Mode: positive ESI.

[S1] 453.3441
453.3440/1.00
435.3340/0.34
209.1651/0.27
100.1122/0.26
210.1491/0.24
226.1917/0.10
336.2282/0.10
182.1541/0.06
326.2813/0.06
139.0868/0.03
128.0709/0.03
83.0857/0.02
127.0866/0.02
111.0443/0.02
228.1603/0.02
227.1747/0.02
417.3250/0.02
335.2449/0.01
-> Main product ions: 435.3340 C24H43N4O3+, 336.2282 C18H30N3O3+, 226.1917 C12H24N3O+, 210.1491 C12H20NO2+, 209.1651 C12H21N2O+, 100.1122 C6H14N+. Ion formula C24H45N4O4+; adduct and structure open. Likely class: Lactams. Retention 281 s.

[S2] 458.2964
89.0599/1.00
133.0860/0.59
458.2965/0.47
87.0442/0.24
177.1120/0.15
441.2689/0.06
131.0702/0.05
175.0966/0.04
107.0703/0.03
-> Ion C20H44NO10+, likely [M+NH4]+ of C20H40O10; structure open. Likely class: Organooxygen compounds. Retention 288 s.
Structure candidates, most likely first: 1,4,7,10,13,16,19,22,25,28-decaoxacyclotriacontane, C1COCCOCCOCCOCCOCCOCCOCCOCCOCCO1 as [M+NH4]+ (15%); NCCOCCOCCOCCOCCOCCOCCOCCOCCOCCO as [M+H]+ (11%); C=COCCOCCOCCOCCOCCOCCOCCOCCOCCO as [M+NH4]+ (in silico) (8%); something else (66%)

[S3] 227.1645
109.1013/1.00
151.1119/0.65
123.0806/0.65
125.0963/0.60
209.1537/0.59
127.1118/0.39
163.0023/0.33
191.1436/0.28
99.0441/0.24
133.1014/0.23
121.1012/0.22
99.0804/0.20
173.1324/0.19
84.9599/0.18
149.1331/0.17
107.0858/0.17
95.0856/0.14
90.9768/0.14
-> Ion C13H23O3+, likely [M+H]+ of C13H22O3; structure open. Retention 291 s.
Structure candidates for C13H22O3 [M+H]+, most likely first: 6,6-dimethyl-2,5,10-undecanetrione, CC(=O)CCCC(C)(C)C(=O)CCC(C)=O (19%); something else (81%)

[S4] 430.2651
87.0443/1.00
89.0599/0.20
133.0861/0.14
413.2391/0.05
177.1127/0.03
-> Ion C18H40NO10+, likely [M+NH4]+ of C18H36O10; structure open. Retention 275 s.
Structure candidates for C18H36O10 [M+NH4]+, most likely first: CC(=O)OCCOCCOCCOCCOCCOCCOCCOCCO (in silico) (19%); OCCOCCOCCOC=COCCOCCOCCOCCOCCO (4%); something else (77%)

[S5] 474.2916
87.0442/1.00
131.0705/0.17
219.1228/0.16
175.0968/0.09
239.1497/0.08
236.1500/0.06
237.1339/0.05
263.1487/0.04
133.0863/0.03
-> Ion C20H44NO11+, likely [M+NH4]+ of C20H40O11; structure open. Likely class: Organooxygen compounds. Retention 259 s.
Structure candidates for C20H40O11 [M+NH4]+, most likely first: CC(=O)OCCOCCOCCOCCOCCOCCOCCOCCOCCO (in silico) (23%); something else (77%)

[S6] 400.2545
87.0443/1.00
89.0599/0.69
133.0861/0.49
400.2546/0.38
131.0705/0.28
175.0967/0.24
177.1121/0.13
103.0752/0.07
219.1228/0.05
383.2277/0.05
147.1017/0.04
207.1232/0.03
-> Main product ions: 133.0861 C6H13O3+, 131.0705 C6H11O3+, 89.0599 C4H9O2+, 87.0443 C4H7O2+. Ion C17H38NO9+, likely [M+NH4]+ of C17H34O9; structure open. Retention 273 s.
Structure candidates for C17H34O9 [M+NH4]+, most likely first: COCCOCCOCCOCCOCCOCCOCCC(=O)OC (30%); something else (70%)

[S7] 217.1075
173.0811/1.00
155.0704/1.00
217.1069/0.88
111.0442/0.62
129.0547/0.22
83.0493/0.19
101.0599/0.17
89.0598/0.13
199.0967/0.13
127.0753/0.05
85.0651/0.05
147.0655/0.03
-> Ion formula C10H17O5+; adduct and structure open. Retention 278 s.

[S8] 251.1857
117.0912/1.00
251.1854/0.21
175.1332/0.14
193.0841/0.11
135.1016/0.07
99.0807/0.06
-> Ion formula C12H27O5+; adduct and structure open. Likely class: Organooxygen compounds. Retention 279 s.

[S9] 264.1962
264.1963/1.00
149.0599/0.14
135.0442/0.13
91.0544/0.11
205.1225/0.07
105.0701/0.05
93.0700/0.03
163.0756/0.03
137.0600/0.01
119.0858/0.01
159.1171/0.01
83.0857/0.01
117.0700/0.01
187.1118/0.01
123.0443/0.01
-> Fragment formulas: 205.1225 C13H17O2+, 149.0599 C9H9O2+, 135.0442 C8H7O2+, 91.0544 C7H7+. Ion formula C16H26NO2+; adduct and structure open. Retention 272 s.

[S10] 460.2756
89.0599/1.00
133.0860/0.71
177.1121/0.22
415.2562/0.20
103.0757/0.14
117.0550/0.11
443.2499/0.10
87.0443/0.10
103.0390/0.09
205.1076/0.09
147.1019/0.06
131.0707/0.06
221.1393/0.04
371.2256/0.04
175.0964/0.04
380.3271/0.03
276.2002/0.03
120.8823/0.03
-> Fragment formulas: 177.1121 C8H17O4+, 133.0860 C6H13O3+, 89.0599 C4H9O2+. Ion C19H42NO11+, likely [M+NH4]+ of C19H38O11; structure open. Likely class: Carboxylic acids and derivatives. Retention 271 s.
Structure candidates for C19H38O11 [M+NH4]+, most likely first: O=COCCOCCOCCOCCOCCOCCOCCOCCOCCO (in silico) (18%); O=C(O)CCOCCOCCOCCOCCOCCOCCOCCOCCO (12%); something else (70%)

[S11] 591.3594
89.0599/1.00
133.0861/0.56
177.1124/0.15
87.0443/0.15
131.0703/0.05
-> [M+H]+, C26H54O14, OCCOCCOCCOCCOCCOCCOCCOCCOCCOCCOCCOCCOCCO, HO-PEG13-OH [level 2]. Retention 276 s.

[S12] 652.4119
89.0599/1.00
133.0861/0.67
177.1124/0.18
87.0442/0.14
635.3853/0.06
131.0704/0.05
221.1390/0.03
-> Formula C28H58O15, ion [M+NH4]+. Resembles HO-PEG14-OH (OCCOCCOCCOCCOCCOCCOCCOCCOCCOCCOCCOCCOCCOCCO) but not peak for peak; possibly an isomer. Retention 284 s.

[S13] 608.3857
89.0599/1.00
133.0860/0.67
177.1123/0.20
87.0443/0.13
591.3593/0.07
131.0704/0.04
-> Tentative: HO-PEG13-OH (C26H54O14, [M+NH4]+), OCCOCCOCCOCCOCCOCCOCCOCCOCCOCCOCCOCCOCCO, or a close isomer. Retention 275 s.

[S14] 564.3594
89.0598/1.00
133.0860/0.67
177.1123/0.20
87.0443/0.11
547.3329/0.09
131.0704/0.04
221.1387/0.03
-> Fragment formulas: 177.1123 C8H17O4+, 133.0860 C6H13O3+, 89.0598 C4H9O2+. Neutral formula C24H50O13 ([M+NH4]+); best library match dodecaethylene glycol, SMILES OCCOCCOCCOCCOCCOCCOCCOCCOCCOCCOCCOCCO. Compound class: Organooxygen compounds. Retention 265 s.

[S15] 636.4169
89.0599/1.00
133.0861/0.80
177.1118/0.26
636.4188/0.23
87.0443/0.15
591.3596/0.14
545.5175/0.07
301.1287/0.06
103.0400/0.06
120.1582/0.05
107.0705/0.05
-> Main product ions: 591.3596 C26H55O14+, 301.1287 C14H21O7+, 177.1118 C8H17O4+, 133.0861 C6H13O3+, 89.0599 C4H9O2+, 87.0443 C4H7O2+. Ion C28H62NO14+, likely [M+NH4]+ of C28H58O14; structure open. Likely class: Organooxygen compounds. Retention 276 s.
Structure candidates for C28H58O14 [M+NH4]+, most likely first: CCOCCOCCOCCOCCOCCOCCOCCOCCOCCOCCOCCOCCOCCO (19%); OCCOCCOCCOCCOCCOCCOCCCCOCCOCCOCCOCCOCCOCCO (in silico) (13%); something else (68%)

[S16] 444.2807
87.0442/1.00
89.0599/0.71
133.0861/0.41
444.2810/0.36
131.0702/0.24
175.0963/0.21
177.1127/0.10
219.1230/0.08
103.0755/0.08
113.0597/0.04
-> Ion C19H42NO10+, likely [M+NH4]+ of C19H38O10; structure open. Retention 287 s.
Structure candidates for C19H38O10 [M+NH4]+, most likely first: COCCOCCOCCOCCOCCOCCOCCOCCC(=O)OC (14%); OCCOCCOCCOCCOCCOCCOCCOCCOCC1CO1 (5%); something else (81%)

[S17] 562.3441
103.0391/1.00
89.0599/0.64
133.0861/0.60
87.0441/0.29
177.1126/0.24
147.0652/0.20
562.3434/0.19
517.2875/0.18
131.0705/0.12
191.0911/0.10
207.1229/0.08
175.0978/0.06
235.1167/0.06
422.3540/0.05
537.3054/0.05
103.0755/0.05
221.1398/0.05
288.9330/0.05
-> Ion C24H52NO13+, likely [M+NH4]+ of C24H48O13; structure open. Likely class: Carboxylic acids and derivatives. Retention 260 s.
Structure candidates for C24H48O13 [M+NH4]+, most likely first: CCOC(=O)COCCOCCOCCOCCOCCOCCOCCOCCOCCOCCO (in silico) (19%); COC(=O)CCOCCOCCOCCOCCOCCOCCOCCOCCOCCOCCO (3%); something else (78%)

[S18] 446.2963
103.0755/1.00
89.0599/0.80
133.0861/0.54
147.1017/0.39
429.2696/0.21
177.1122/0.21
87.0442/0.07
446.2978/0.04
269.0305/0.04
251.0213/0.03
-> Assigned ions: 103.0755 C5H11O2+, 89.0599 C4H9O2+. Ion C19H44NO10+, likely [M+NH4]+ of C19H40O10; structure open. Likely class: Organooxygen compounds. Retention 266 s.
Structure candidates for C19H40O10 [M+NH4]+, most likely first: nonaethylene glycol monomethyl ether, COCCOCCOCCOCCOCCOCCOCCOCCOCCO (50%); something else (50%)

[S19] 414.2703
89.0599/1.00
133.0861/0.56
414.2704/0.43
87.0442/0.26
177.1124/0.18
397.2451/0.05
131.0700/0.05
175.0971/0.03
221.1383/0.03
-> Ion formula C18H40NO9+; adduct and structure open. Likely class: Organooxygen compounds. Retention 273 s.
Structure candidates, most likely first: C=COCCOCCOCCOCCOCCOCCOCCOCCO as [M+NH4]+ (37%); NCCOCCOCCOCCOCCOCCOCCOCCOCCO as [M+H]+ (21%); CCCC(=O)OCCOCCOCCOCCOCCOCCOCCO as [M+NH4]+ (4%); something else (38%)

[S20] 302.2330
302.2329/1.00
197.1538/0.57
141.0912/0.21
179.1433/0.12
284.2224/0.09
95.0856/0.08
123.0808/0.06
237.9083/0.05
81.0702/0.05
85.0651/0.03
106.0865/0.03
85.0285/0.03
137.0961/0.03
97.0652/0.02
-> Ion C16H32NO4+, likely [M+H]+ of C16H31NO4; structure open. Retention 277 s.

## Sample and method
Mass spectrometer: Q Exactive
Study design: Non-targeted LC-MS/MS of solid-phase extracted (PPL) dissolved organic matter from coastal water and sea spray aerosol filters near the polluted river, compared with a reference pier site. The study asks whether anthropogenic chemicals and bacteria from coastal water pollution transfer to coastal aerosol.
Run type: blank
Dataset: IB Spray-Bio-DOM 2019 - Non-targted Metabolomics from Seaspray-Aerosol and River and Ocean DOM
